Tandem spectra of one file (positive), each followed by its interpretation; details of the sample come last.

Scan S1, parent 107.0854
107.0864 999 precursor
91.0541 253 C7H7+ (loss of CH4)
105.0702 87
79.0491 75
Call: Ion formula C8H11+; adduct and structure open. Estimated probability 1.00. Observed at 53 s.

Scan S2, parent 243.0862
155.0705 999 C8H11O3+ (loss of C3H4O3)
243.0848 663 precursor
181.0468 504
225.0788 295
193.0492 285 C10H9O4+ (loss of CH6O2)
207.0655 232 C11H11O4+ (loss of 2 H2O)
140.0476 187
137.0585 165 C8H9O2+ (loss of C3H6O4)
165.0552 142 C9H9O3+ (loss of C2H6O3)
182.0545 139
197.0826 120
141.0517 117
156.0738 93
195.0632 85
Call: Likely formula C11H14O6 ([M+H]+, ion C11H15O6+). Estimated probability 0.91. Observed at 69 s.
Chance of each structure for C11H14O6 [M+H]+: 2,3-dihydroxy-1-(4-hydroxy-3,5-dimethoxyphenyl)propan-1-one, COc1cc(C(=O)C(O)CO)cc(OC)c1O, p=48% | syringylglycerol, COc1cc(C(=O)OCCO)cc(OC)c1O, p=4% | something else, p=48%

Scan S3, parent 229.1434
99.0441 999 C5H7O2+ (loss of C7H14O2)
211.1338 835
169.1204 830
153.0908 669 C9H13O2+ (loss of C3H8O2)
109.0651 528 C7H9O+ (loss of C5H12O3)
95.0479 351
149.0964 255 C10H13O+ (loss of C2H8O3)
151.1121 229 C10H15O+ (loss of C2H6O3)
170.1272 211
133.1016 180 C10H13+ (loss of C2H8O4)
169.0884 146
213.1247 146
95.0849 140 C7H11+ (loss of C5H10O4)
115.0381 127 C5H7O3+ (loss of C7H14O)
Call: Ion formula C12H21O4+; adduct and structure open. Estimated probability 0.97. Observed at 126 s.

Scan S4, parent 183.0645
183.0654 999 precursor
123.0441 940 C7H7O2+ (loss of C2H4O2)
155.0706 740 C8H11O3+ (loss of CO)
140.0463 311 C7H8O3+•
95.0493 260 C6H7O+ (loss of C3H4O3)
141.9591 62
125.0200 50
170.0550 40
165.0582 38
147.0770 35
124.0468 32
159.9704 30
125.0598 29
141.0501 29
Call: Likely formula C9H10O4 ([M+H]+, ion C9H11O4+). Estimated probability 0.94. Observed at 143 s.
Chance of each structure for C9H10O4 [M+H]+: Syringaldehyde, COc1cc(C=O)cc(OC)c1O, p=28% | 5-hydroxy-2,4-dimethoxybenzaldehyde, COc1cc(OC)c(C=O)cc1O, p=3% | 4-hydroxy-2,5-dimethoxybenzaldehyde, COc1cc(C=O)c(OC)cc1O, p=3% | something else, p=66%

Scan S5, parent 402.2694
385.2435 999 C17H37O9+ (loss of NH3)
133.0851 364 C6H13O3+
89.0606 345
402.2662 293 precursor
177.1126 274
386.2474 159
221.1386 135 C10H21O5+ (loss of C7H19NO4)
283.1738 99 C12H27O7+ (loss of C5H13NO2)
239.1500 86
147.1047 72
191.1267 67 C9H19O4+
269.1466 62
387.2486 57
235.1530 56
Call: Likely formula C17H36O9 ([M+NH4]+, ion C17H40NO9+). Likely class: Organooxygen compounds. Estimated probability 0.94. Observed at 149 s.
Chance of each structure for C17H36O9 [M+NH4]+: CC(O)COCCOCCOCCOCCOCCOCCOCCO, p=15% | COCCOCCOCCOCCOCCOCCOCCOCCO, p=10% | OCCCOCCOCCOCCOCCOCCOCCOCCO (in silico), p=9% | something else, p=66%

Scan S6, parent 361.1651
181.0864 999 C10H13O3+ (loss of C10H12O3)
167.0713 858
189.0910 504 C12H13O2+ (loss of C8H12O4)
317.1376 453 C18H21O5+ (loss of C2H4O)
361.1665 434 precursor
285.1118 433 C17H17O4+ (loss of C3H8O2)
207.1022 369
137.0611 349
315.1224 231 C18H19O5+ (loss of C2H6O)
343.1536 215 C20H23O5+ (loss of H2O)
163.0754 214 C10H11O2+ (loss of C10H14O4)
161.0597 191 C10H9O2+
331.1526 186 C19H23O5+ (loss of CH2O)
286.1214 182
Call: Ion formula C20H25O6+; adduct and structure open. Estimated probability 0.99. Observed at 165 s.

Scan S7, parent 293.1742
293.1727 999 precursor
247.1691 955 C16H23O2+ (loss of CH2O2)
229.1622 195
291.1546 175
135.0807 164 C9H11O+ (loss of C8H14O3)
123.0794 161 C8H11O+ (loss of C9H14O3)
119.0843 146 C9H11+ (loss of C8H14O4)
209.1181 140
248.1677 128
277.1798 124
257.1484 122
151.1113 118 C10H15O+ (loss of C7H10O3)
109.0645 116 C7H9O+ (loss of C10H16O3)
201.1640 110 C15H21+ (loss of C2H4O4)
Call: Ion formula C17H25O4+; adduct and structure open. Estimated probability 0.94. Observed at 220 s.
Chance of each structure for C17H24O4 [M+H]+: CC1(C(=O)O)CCCC2(C)C3=C(CCC12)C(=O)C(O)CC3, p=31% | CC1=C(C2(C)OC(=O)C3CCCCC32)C(C(=O)O)CCC1, p=4% | something else, p=65%

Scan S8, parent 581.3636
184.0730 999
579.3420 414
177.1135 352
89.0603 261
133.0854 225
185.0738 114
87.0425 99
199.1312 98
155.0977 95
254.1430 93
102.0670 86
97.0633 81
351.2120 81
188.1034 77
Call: No confident match or formula. Observed at 225 s.

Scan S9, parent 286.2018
155.1068 999 C9H15O2+ (loss of C6H13NO2)
132.1017 486 C6H14NO2+ (loss of C9H14O2)
156.1079 236
249.1890 225
81.0685 186
143.0946 183
86.0962 180 C5H12N+
93.0694 161 C7H9+ (loss of C8H19NO4)
227.1366 153
169.1082 114
203.1411 111
240.1962 111 C14H26NO2+ (loss of CH2O2)
267.9674 111
286.1979 108 precursor
Call: Ion formula C15H28NO4+; adduct and structure open. Estimated probability 0.97. Observed at 258 s.

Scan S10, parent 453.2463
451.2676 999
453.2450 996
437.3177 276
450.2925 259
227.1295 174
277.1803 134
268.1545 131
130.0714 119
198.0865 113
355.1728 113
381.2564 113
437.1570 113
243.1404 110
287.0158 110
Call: No annotation. Observed at 271 s.

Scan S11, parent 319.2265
319.2271 999 precursor
273.2207 995 C19H29O+ (loss of CH2O2)
301.2167 640 C20H29O2+ (loss of H2O)
255.2107 477 C19H27+ (loss of CH2O2 + H2O)
274.2249 271
193.1220 252 C12H17O2+ (loss of C8H14O)
317.2095 192
123.1155 179
302.2200 166
147.1173 161 C11H15+ (loss of C9H16O3)
199.1468 140 C15H19+ (loss of C5H12O3)
133.1002 109 C10H13+ (loss of C10H18O3)
263.1655 106
109.1026 105
Call: Likely formula C20H30O3 ([M+H]+, ion C20H31O3+). Estimated probability 0.81. Observed at 277 s.
Chance of each structure for C20H30O3 [M+H]+: Steviol, C=C1CC23CCC4C(C)(C(=O)O)CCCC4(C)C2CCC1(O)C3, p=18% | 12-Hydroxyabietic acid, CC(C)C1=CC2=CCC3C(C)(C(=O)O)CCCC3(C)C2CC1O, p=4% | C=CC1(C)C=C2CCC3C(C)(C(=O)O)CCCC3(C)C2CC1O, p=4% | something else, p=74%

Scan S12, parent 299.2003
299.2010 999 precursor
145.1005 414 C11H13+ (loss of C9H14O2)
109.1019 107 C8H13+ (loss of C12H14O2)
81.0732 45
167.0862 44 C13H11+ (loss of C7H16O2)
297.1831 43
147.1139 41
195.1131 39
157.0856 39
193.1206 39
151.1121 38 C10H15O+ (loss of C10H12O)
157.0975 38
197.1342 38
247.0874 38
Call: Ion formula C20H27O2+; adduct and structure open. Estimated probability 0.91. Observed at 285 s.

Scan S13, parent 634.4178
454.3531 999
154.0854 614
455.3536 347
472.3596 276
631.4175 220
632.4404 211
142.0827 158
616.4079 155 C31H51FN9O3+ (loss of H2O)
631.3456 127
436.3413 126
473.3680 120
172.0951 117
632.3727 92
210.1120 91 C11H16NO3+
Call: C31H53FN9O4+ fits the precursor and fragments; [M+H]+ of C31H52FN9O4. Structure not assigned. Observed at 350 s.

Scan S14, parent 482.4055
465.3783 999 C25H53O7+ (loss of NH3)
283.1753 490 C12H27O7+ (loss of C13H29N)
482.4062 360 precursor
466.3823 308
133.0851 275
89.0593 240
177.1132 101
421.3552 66
467.3829 65
239.1507 60
183.2099 56 C13H27+
284.1785 54
315.2895 48
221.1380 43
Call: Likely formula C25H52O7 ([M+NH4]+, ion C25H56NO7+). Likely class: Organooxygen compounds. Estimated probability 0.90. Observed at 402 s.
Chance of each structure for C25H52O7 [M+NH4]+: CCCCCCCCCCCCCOCCOCCOCCOCCOCCOCCO, p=33% | CC(C)CCCCCCCCCCOCCOCCOCCOCCOCCOCCO, p=15% | something else, p=52%

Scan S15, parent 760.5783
760.5788 999 precursor
133.0853 135 C6H13O3+
89.0594 124 C4H9O2+
743.5519 102 C38H79O13+ (loss of NH3)
744.5531 67
177.1126 52
699.5294 37
85.1004 33 C6H13+
435.3555 28
221.1349 23
113.1305 21
285.2812 20
700.5255 17
134.0874 16
Call: Ion formula C38H82NO13+; adduct and structure open. Likely class: Organooxygen compounds. Estimated probability 0.96. Observed at 421 s.

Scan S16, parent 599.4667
411.3625 999 C29H47O+ (loss of C9H16O4)
412.3626 425
147.1207 141
177.1277 141 C12H17O+
597.4834 135
317.1720 123
574.3755 112
525.3364 103
560.5228 98
175.1284 95
244.1601 95
506.3390 95
437.7566 86
159.1021 83 C8H15O3+
Call: Ion formula C38H63O5+; adduct and structure open. Estimated probability 0.94. Observed at 542 s.

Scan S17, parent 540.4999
522.4891 999 C33H64NO3+ (loss of H2O)
250.2512 885
523.4947 355
504.4771 309 C33H62NO2+ (loss of 2 H2O)
505.4827 281
238.2550 190
272.2637 174
538.5462 156
537.4073 153
492.4730 144
251.2486 123
268.2629 118 C17H34NO+
537.6205 118
537.2864 109
Call: Ion formula C33H66NO4+; adduct and structure open. Estimated probability 0.98. Observed at 546 s.

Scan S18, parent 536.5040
264.2690 999 C18H34N+
536.5018 683 precursor
282.2766 442
518.4960 401
534.5596 326
250.2501 248
533.3579 190
253.2790 180
283.2837 173
252.2689 166 C17H34N+
489.8011 156
265.2687 143
487.3319 133
507.4934 119
Call: [M+H]+ of Cer 18:1;O2/16:1, C34H65NO3 (rule-based lipid annotation). Observed at 562 s.
